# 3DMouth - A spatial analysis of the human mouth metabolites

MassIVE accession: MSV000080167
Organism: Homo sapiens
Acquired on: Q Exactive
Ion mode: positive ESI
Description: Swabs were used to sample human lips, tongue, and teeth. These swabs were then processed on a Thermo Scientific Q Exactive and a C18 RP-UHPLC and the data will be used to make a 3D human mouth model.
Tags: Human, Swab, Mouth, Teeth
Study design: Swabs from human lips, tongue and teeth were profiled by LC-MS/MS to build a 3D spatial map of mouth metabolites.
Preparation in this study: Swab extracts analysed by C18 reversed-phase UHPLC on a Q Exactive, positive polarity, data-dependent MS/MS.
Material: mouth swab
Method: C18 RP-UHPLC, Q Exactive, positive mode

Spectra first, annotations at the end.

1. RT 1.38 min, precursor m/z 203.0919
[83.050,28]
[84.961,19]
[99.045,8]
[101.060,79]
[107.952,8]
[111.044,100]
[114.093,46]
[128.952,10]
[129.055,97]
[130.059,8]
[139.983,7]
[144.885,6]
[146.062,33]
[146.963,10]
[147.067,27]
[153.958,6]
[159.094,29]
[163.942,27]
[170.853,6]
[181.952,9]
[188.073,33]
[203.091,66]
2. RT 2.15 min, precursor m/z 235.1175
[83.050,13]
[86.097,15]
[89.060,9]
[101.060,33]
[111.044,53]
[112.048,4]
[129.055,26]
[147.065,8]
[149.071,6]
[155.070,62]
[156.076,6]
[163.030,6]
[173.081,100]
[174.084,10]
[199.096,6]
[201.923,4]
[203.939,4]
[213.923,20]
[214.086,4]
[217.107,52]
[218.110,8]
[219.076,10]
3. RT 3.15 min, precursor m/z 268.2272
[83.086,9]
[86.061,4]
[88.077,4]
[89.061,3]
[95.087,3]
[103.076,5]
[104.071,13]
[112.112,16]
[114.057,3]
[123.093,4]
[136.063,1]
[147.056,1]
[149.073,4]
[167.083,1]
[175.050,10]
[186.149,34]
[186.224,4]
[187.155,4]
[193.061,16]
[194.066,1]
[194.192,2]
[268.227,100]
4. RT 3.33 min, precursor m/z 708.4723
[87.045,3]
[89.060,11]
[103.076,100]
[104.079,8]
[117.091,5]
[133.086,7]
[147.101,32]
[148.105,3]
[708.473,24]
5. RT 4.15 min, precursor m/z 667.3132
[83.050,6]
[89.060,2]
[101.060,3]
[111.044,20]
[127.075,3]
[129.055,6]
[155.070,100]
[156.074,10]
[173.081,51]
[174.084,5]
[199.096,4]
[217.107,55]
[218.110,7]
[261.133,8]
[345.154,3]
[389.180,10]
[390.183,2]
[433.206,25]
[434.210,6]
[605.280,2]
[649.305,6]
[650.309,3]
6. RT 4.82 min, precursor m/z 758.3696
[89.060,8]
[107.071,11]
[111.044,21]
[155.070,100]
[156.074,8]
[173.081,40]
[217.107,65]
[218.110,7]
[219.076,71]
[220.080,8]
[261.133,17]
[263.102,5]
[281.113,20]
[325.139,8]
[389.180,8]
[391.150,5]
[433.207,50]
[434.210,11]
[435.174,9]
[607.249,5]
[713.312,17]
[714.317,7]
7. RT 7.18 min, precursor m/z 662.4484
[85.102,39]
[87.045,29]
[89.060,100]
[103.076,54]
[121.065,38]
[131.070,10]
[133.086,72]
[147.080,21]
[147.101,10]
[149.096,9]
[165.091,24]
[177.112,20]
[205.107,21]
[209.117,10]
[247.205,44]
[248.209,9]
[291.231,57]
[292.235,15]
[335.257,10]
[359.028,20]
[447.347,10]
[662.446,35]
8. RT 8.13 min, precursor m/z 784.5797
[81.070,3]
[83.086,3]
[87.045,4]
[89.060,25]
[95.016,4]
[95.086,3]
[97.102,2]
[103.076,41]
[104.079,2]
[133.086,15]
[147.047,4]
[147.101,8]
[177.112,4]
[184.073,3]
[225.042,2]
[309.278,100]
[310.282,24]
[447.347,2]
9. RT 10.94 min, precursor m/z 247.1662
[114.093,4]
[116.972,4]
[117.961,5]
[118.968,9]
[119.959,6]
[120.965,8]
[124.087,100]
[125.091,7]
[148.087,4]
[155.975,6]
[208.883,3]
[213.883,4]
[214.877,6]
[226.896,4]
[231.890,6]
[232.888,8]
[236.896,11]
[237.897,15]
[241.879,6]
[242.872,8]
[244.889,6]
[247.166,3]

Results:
1 (203.0919): Composition C9H15O5+; not identified further.
Annotated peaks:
83.050 C5H7O+
99.045 C5H7O2+
101.060 C5H9O2+
111.044 C6H7O2+
129.055 C6H9O3+
203.091 precursor
2 (235.1175): Level 4: C9H16N4NaO2+.
Annotated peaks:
83.050 C5H7O+
86.097 C5H12N+
101.060 C5H9O2+
111.044 C6H7O2+
147.065 C5H8N4Na+
149.071 C8H9N2O+
217.107 C9H14N4NaO+
3 (268.2272): Composition C16H30NO2+; not identified further.
Annotated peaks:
83.086 C6H11+
88.077 C4H10NO+
95.087 C7H11+
103.076 C5H11O2+
104.071 C4H10NO2+
112.112 C7H14N+
186.149 C10H20NO2+
194.192 C13H24N+
268.227 precursor
4 (708.4723): Composition C32H70NO15+; not identified further.
Annotated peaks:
89.060 C4H9O2+
103.076 C5H11O2+
117.091 C6H13O2+
147.101 C7H15O3+
708.473 precursor
5 (667.3132): C31H40FN10O6+ fits the precursor and fragments; [M+H]+ of C31H39FN10O6. Structure not assigned.
Annotated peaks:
83.050 C5H7O+
111.044 C6H7O2+
129.055 C6H9O3+
649.305 C31H38FN10O5+
6 (758.3696): Level 4: C40H48FN7O7 | [M+H]+.
Annotated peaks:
107.071 C4H11O3+
111.044 C6H7O2+
713.312 C38H42FN6O7+
7 (662.4484): Composition C34H64NO11+; not identified further.
Annotated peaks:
85.102 C6H13+
87.045 C4H7O2+
89.060 C4H9O2+
103.076 C5H11O2+
121.065 C8H9O+
131.070 C6H11O3+
147.080 C10H11O+
149.096 C10H13O+
165.091 C10H13O2+
177.112 C8H17O4+
205.107 C9H17O5+
209.117 C12H17O3+
247.205 C17H27O+
291.231 C19H31O2+
662.446 precursor
8 (784.5797): Likely formula C40H78O13 ([M+NH4]+, ion C40H82NO13+).
Annotated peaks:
89.060 C4H9O2+
103.076 C5H11O2+
147.101 C7H15O3+
309.278 C20H37O2+
Chance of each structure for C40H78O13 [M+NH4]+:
CCCCCCCCC=CCCCCCCCC(=O)OCCOCCOCCOCCOCCOCCOCCOCCOCCOCCOCCO (in silico) (0.20)
something else (0.80)
9 (247.1662): Composition C12H19N6+; not identified further.
Annotated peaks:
124.087 C6H10N3+
247.166 precursor
